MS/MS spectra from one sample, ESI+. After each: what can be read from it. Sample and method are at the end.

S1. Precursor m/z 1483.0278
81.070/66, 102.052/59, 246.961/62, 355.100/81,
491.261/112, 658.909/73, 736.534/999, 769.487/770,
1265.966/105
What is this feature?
No confident match or formula. Eluted at 13.2 min.

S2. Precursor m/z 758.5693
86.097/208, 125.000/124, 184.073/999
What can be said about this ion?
Fragments are those of a phosphatidylcholine. Mass fits PC 34:2, C42H80NO8P, as [M+H]+. Eluted at 13.2 min.
Assigned peaks: 86.097: C5H12N+; 125.000: C2H6O4P+; 184.073: C5H15NO4P+

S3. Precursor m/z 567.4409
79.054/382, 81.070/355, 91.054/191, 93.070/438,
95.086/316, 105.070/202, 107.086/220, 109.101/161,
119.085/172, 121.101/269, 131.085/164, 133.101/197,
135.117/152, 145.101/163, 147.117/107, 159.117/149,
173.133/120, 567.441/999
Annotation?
Composition C37H59O4+; not identified further. Eluted at 13.3 min.
Assigned peaks: 79.054: C6H7+; 81.070: C6H9+; 91.054: C7H7+; 93.070: C7H9+; 95.086: C7H11+; 105.070: C8H9+; 107.086: C8H11+; 109.101: C8H13+; 119.085: C9H11+; 131.085: C10H11+; 133.101: C10H13+; 135.117: C10H15+; 145.101: C11H13+; 147.117: C11H15+; 159.117: C12H15+; 173.133: C13H17+; 567.441: precursor

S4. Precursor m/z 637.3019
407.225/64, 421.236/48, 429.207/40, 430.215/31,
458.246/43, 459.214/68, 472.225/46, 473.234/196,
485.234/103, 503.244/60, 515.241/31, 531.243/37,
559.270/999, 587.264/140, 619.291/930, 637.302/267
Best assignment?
C37H41N4O6+; most likely C37H40N4O6 as [M+H]+. No structure assigned. Eluted at 13.3 min.
Assigned peaks: 559.270: C35H35N4O3+; 587.264: C36H35N4O4+; 619.291: C37H39N4O5+; 637.302: precursor

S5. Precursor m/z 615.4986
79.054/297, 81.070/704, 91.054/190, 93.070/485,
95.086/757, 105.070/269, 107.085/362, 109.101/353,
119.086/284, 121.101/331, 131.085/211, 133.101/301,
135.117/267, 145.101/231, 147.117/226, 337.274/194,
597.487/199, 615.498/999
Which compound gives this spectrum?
Composition C39H67O5+; not identified further. Likely class: Glycerolipids. Eluted at 13.3 min.
Assigned peaks: 79.054: C6H7+; 81.070: C6H9+; 91.054: C7H7+; 93.070: C7H9+; 95.086: C7H11+; 105.070: C8H9+; 107.085: C8H11+; 109.101: C8H13+; 119.086: C9H11+; 131.085: C10H11+; 133.101: C10H13+; 135.117: C10H15+; 145.101: C11H13+; 147.117: C11H15+; 337.274: C21H37O3+; 597.487: C39H65O4+; 615.498: precursor

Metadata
The study covers: Homo sapiens, Solanum lycopersicum
Mass spectrometer: Q Exactive
Group: mixture percent fecal 1_fecal 2_tomato_serum: 0_0_75_25
Material: mixture of extracts
Method: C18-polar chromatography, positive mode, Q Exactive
Extract: 70/30 methanol/water, SPE
Dataset: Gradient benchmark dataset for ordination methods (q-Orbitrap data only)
